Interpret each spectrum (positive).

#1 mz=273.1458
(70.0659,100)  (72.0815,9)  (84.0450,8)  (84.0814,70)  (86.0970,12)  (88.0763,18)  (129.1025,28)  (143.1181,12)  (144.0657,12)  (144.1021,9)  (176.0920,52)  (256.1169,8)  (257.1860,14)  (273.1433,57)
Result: Ion C12H21N2O5+, likely [M+H]+ of C12H20N2O5; structure open. tR 172 s.
Peaks:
- 273.1433 = C12H21N2O5+ precursor
- 176.0920 = C7H14NO4+
- 144.1021 = C7H14NO2+
- 144.0657 = C6H10NO3+
- 143.1181 = C7H15N2O+
- 129.1025 = C6H13N2O+
- 88.0763 = C4H10NO+
- 86.0970 = C5H12N+
- 84.0814 = C5H10N+
- 84.0450 = C4H6NO+
- 72.0815 = C4H10N+
- 70.0659 = C4H8N+

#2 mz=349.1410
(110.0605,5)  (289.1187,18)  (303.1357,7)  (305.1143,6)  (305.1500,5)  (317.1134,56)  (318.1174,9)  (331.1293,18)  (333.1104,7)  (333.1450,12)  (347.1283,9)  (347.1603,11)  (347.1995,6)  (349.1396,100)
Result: The ion is C17H21N2O6+. tR 170 s.
Peaks:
- 349.1396 = C17H21N2O6+ precursor
- 333.1104 = C16H17N2O6+
- 331.1293 = C17H19N2O5+
- 317.1134 = C16H17N2O5+
- 305.1500 = C16H21N2O4+
- 305.1143 = C15H17N2O5+
- 303.1357 = C16H19N2O4+
- 289.1187 = C15H17N2O4+
- 110.0605 = C6H8NO+

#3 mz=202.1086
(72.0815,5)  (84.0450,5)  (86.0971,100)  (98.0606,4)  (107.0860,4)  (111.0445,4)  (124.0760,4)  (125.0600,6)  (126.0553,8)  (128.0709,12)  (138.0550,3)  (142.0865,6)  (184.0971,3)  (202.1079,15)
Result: The ion is C9H16NO4+. tR 168 s.
Peaks:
- 202.1079 = C9H16NO4+ precursor
- 142.0865 = C7H12NO2+
- 128.0709 = C6H10NO2+
- 126.0553 = C6H8NO2+
- 125.0600 = C7H9O2+
- 124.0760 = C7H10NO+
- 111.0445 = C6H7O2+
- 86.0971 = C5H12N+
- 84.0450 = C4H6NO+
- 72.0815 = C4H10N+

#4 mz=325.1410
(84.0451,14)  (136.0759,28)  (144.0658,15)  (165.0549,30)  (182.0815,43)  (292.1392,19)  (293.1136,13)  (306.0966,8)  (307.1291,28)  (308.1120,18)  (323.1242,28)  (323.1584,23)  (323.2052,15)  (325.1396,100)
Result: Ion C15H21N2O6+, likely [M+H]+ of C15H20N2O6; structure open. tR 159 s.
Peaks:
- 325.1396 = C15H21N2O6+ precursor
- 308.1120 = C15H18NO6+
- 307.1291 = C15H19N2O5+
- 293.1136 = C14H17N2O5+
- 182.0815 = C9H12NO3+
- 165.0549 = C9H9O3+
- 144.0658 = C6H10NO3+
- 136.0759 = C8H10NO+
- 84.0451 = C4H6NO+

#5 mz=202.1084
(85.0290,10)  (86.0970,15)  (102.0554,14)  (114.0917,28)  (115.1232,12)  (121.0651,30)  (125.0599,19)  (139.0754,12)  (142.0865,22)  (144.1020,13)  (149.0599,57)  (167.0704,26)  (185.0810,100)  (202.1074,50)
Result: The ion is C9H16NO4+. tR 180 s.
Peaks:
- 202.1074 = C9H16NO4+ precursor
- 185.0810 = C9H13O4+
- 167.0704 = C9H11O3+
- 149.0599 = C9H9O2+
- 144.1020 = C7H14NO2+
- 142.0865 = C7H12NO2+
- 139.0754 = C8H11O2+
- 125.0599 = C7H9O2+
- 121.0651 = C8H9O+
- 114.0917 = C6H12NO+
- 102.0554 = C4H8NO2+
- 86.0970 = C5H12N+
- 85.0290 = C4H5O2+

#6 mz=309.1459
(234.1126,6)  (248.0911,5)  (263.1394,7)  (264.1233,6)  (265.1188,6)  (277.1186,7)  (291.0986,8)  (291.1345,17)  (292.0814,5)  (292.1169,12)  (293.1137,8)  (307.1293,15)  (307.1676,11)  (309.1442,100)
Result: The ion is C15H21N2O5+. tR 178 s.
Peaks:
- 309.1442 = C15H21N2O5+ precursor
- 293.1137 = C14H17N2O5+
- 291.1345 = C15H19N2O4+
- 277.1186 = C14H17N2O4+
- 265.1188 = C13H17N2O4+
- 264.1233 = C14H18NO4+
- 263.1394 = C14H19N2O3+
- 248.0911 = C13H14NO4+
- 234.1126 = C13H16NO3+

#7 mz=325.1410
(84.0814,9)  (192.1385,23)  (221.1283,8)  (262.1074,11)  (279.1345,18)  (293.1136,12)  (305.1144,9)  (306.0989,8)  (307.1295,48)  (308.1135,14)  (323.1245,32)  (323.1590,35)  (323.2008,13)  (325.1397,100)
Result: The ion is C15H21N2O6+. tR 176 s.
Peaks:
- 325.1397 = C15H21N2O6+ precursor
- 308.1135 = C15H18NO6+
- 307.1295 = C15H19N2O5+
- 293.1136 = C14H17N2O5+
- 279.1345 = C14H19N2O4+
- 262.1074 = C14H16NO4+
- 221.1283 = C12H17N2O2+
- 192.1385 = C12H18NO+
- 84.0814 = C5H10N+

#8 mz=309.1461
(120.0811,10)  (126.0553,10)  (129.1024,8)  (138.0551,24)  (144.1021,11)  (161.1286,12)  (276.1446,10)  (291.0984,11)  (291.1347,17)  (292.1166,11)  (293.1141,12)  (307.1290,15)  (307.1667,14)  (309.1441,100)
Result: The ion is C15H21N2O5+. tR 166 s.
Peaks:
- 309.1441 = C15H21N2O5+ precursor
- 293.1141 = C14H17N2O5+
- 291.1347 = C15H19N2O4+
- 161.1286 = C7H17N2O2+
- 144.1021 = C7H14NO2+
- 138.0551 = C7H8NO2+
- 129.1024 = C6H13N2O+
- 126.0553 = C6H8NO2+
- 120.0811 = C8H10N+

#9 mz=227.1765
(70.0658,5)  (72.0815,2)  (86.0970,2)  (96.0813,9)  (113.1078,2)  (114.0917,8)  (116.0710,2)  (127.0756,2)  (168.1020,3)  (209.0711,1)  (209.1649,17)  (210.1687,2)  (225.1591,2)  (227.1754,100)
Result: The ion is C12H23N2O2+. tR 177 s.
Peaks:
- 227.1754 = C12H23N2O2+ precursor
- 209.1649 = C12H21N2O+
- 168.1020 = C9H14NO2+
- 127.0756 = C7H11O2+
- 116.0710 = C5H10NO2+
- 114.0917 = C6H12NO+
- 113.1078 = C6H13N2+
- 96.0813 = C6H10N+
- 86.0970 = C5H12N+
- 72.0815 = C4H10N+
- 70.0658 = C4H8N+

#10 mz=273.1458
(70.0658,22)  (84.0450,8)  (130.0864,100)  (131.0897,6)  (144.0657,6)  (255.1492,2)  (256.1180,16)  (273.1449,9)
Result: Ion C12H21N2O5+, likely [M+H]+ of C12H20N2O5; structure open. tR 178 s.
Ranked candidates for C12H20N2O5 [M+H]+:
- COC(=O)C(N)CCC(=O)N1CCCC1C(=O)OC (in silico): 0.17
- not listed: 0.83
Peaks:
- 273.1449 = C12H21N2O5+ precursor
- 256.1180 = C12H18NO5+
- 144.0657 = C6H10NO3+
- 130.0864 = C6H12NO2+
- 84.0450 = C4H6NO+
- 70.0658 = C4H8N+

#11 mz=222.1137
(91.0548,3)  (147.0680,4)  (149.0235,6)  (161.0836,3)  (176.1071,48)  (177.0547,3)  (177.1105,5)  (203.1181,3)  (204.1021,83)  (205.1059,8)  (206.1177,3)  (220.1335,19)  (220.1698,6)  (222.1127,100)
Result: The ion is C12H16NO3+. tR 174 s.
Peaks:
- 222.1127 = C12H16NO3+ precursor
- 204.1021 = C12H14NO2+
- 176.1071 = C11H14NO+
- 149.0235 = C8H5O3+

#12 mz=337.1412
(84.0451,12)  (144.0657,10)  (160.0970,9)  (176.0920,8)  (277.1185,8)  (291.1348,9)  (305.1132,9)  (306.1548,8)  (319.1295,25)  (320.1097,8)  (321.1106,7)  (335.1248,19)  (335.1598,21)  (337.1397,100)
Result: The ion is C16H21N2O6+. tR 158 s.
Peaks:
- 337.1397 = C16H21N2O6+ precursor
- 321.1106 = C15H17N2O6+
- 319.1295 = C16H19N2O5+
- 305.1132 = C15H17N2O5+
- 291.1348 = C15H19N2O4+
- 277.1185 = C14H17N2O4+
- 176.0920 = C7H14NO4+
- 160.0970 = C7H14NO3+
- 144.0657 = C6H10NO3+
- 84.0451 = C4H6NO+

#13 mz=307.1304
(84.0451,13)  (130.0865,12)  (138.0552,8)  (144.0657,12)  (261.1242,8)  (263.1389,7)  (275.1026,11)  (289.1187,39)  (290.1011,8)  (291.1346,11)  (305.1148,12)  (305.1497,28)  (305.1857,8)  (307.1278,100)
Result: The ion is C15H19N2O5+. tR 161 s.
Peaks:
- 307.1278 = C15H19N2O5+ precursor
- 289.1187 = C15H17N2O4+
- 275.1026 = C14H15N2O4+
- 263.1389 = C14H19N2O3+
- 261.1242 = C14H17N2O3+
- 144.0657 = C6H10NO3+
- 138.0552 = C7H8NO2+
- 130.0865 = C6H12NO2+
- 84.0451 = C4H6NO+

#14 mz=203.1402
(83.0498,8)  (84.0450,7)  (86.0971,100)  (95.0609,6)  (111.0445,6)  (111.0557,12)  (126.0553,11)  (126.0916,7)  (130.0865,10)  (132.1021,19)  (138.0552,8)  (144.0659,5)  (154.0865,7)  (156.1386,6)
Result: Ion C9H19N2O3+, likely [M+H]+ of C9H18N2O3; structure open. Likely class: Carboxylic acids and derivatives. tR 161 s.
Peaks:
- 154.0865 = C8H12NO2+
- 144.0659 = C6H10NO3+
- 132.1021 = C6H14NO2+
- 130.0865 = C6H12NO2+
- 126.0916 = C7H12NO+
- 126.0553 = C6H8NO2+
- 111.0557 = C5H7N2O+
- 111.0445 = C6H7O2+
- 95.0609 = C5H7N2+
- 86.0971 = C5H12N+
- 84.0450 = C4H6NO+
- 83.0498 = C5H7O+

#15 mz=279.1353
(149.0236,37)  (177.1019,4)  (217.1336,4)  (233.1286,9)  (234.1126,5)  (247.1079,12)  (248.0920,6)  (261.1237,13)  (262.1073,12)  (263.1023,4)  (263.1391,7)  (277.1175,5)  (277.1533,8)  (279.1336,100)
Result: Ion formula probably C14H19N2O4+. tR 176 s.
Peaks:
- 279.1336 = C14H19N2O4+ precursor
- 263.1023 = C13H15N2O4+
- 262.1073 = C14H16NO4+
- 261.1237 = C14H17N2O3+
- 248.0920 = C13H14NO4+
- 247.1079 = C13H15N2O3+
- 234.1126 = C13H16NO3+
- 233.1286 = C13H17N2O2+
- 217.1336 = C13H17N2O+
- 177.1019 = C10H13N2O+
- 149.0236 = C8H5O3+

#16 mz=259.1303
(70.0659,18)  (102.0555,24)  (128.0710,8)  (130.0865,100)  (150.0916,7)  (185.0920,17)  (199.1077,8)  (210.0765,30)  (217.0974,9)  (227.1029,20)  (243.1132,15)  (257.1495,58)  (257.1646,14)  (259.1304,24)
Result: Ion C11H19N2O5+, likely [M+H]+ of C11H18N2O5; structure open. Likely class: Carboxylic acids and derivatives. tR 163 s.
Peaks:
- 259.1304 = C11H19N2O5+ precursor
- 227.1029 = C10H15N2O4+
- 210.0765 = C10H12NO4+
- 199.1077 = C9H15N2O3+
- 185.0920 = C8H13N2O3+
- 150.0916 = C9H12NO+
- 130.0865 = C6H12NO2+
- 128.0710 = C6H10NO2+
- 102.0555 = C4H8NO2+
- 70.0659 = C4H8N+

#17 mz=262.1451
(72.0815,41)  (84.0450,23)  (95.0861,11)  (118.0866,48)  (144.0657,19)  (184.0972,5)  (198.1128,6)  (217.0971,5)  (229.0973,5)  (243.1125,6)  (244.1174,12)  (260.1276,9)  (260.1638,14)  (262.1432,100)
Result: The ion is C15H20NO3+. tR 168 s.
Peaks:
- 262.1432 = C15H20NO3+ precursor
- 198.1128 = C10H16NO3+
- 184.0972 = C9H14NO3+
- 144.0657 = C6H10NO3+
- 118.0866 = C5H12NO2+
- 95.0861 = C7H11+
- 84.0450 = C4H6NO+
- 72.0815 = C4H10N+

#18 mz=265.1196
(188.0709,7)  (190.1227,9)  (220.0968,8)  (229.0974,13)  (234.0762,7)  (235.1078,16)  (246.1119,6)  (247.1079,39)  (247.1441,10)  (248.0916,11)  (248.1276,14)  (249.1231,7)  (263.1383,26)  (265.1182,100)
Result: The ion is C13H17N2O4+. tR 180 s.
Peaks:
- 265.1182 = C13H17N2O4+ precursor
- 248.0916 = C13H14NO4+
- 247.1079 = C13H15N2O3+
- 235.1078 = C12H15N2O3+
- 234.0762 = C12H12NO4+
- 229.0974 = C13H13N2O2+
- 220.0968 = C12H14NO3+
- 190.1227 = C12H16NO+
- 188.0709 = C11H10NO2+

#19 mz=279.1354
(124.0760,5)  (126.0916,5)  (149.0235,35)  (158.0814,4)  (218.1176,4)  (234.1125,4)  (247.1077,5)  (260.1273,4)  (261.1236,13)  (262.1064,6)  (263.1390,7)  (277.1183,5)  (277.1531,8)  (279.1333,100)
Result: The ion is C14H19N2O4+. tR 170 s.
Peaks:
- 279.1333 = C14H19N2O4+ precursor
- 261.1236 = C14H17N2O3+
- 247.1077 = C13H15N2O3+
- 234.1125 = C13H16NO3+
- 218.1176 = C13H16NO2+
- 158.0814 = C7H12NO3+
- 149.0235 = C8H5O3+
- 126.0916 = C7H12NO+
- 124.0760 = C7H10NO+

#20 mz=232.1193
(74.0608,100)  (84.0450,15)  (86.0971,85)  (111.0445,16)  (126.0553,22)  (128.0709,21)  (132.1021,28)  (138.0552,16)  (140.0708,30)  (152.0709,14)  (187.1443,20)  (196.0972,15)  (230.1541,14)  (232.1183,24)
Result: Ion formula probably C10H18NO5+. tR 161 s.
Peaks:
- 232.1183 = C10H18NO5+ precursor
- 196.0972 = C10H14NO3+
- 152.0709 = C8H10NO2+
- 140.0708 = C7H10NO2+
- 138.0552 = C7H8NO2+
- 132.1021 = C6H14NO2+
- 128.0709 = C6H10NO2+
- 126.0553 = C6H8NO2+
- 111.0445 = C6H7O2+
- 86.0971 = C5H12N+
- 84.0450 = C4H6NO+
- 74.0608 = C3H8NO+

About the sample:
Listed for the study as a whole: Synechococcus, environmental samples
MS platform: Q Exactive HF-X
Preparation in this study: Solid-phase extracted (PPL) marine DOM samples; LC-MS/MS on Q Exactive HF-X, positive ionisation, MS2 acquisition.
Method: positive mode, MS2, Q Exactive HF-X
Data set: DOM Interlab-LCMS 2021 - lab 18
Keywords: DOM, Interlab LCMS
Accession: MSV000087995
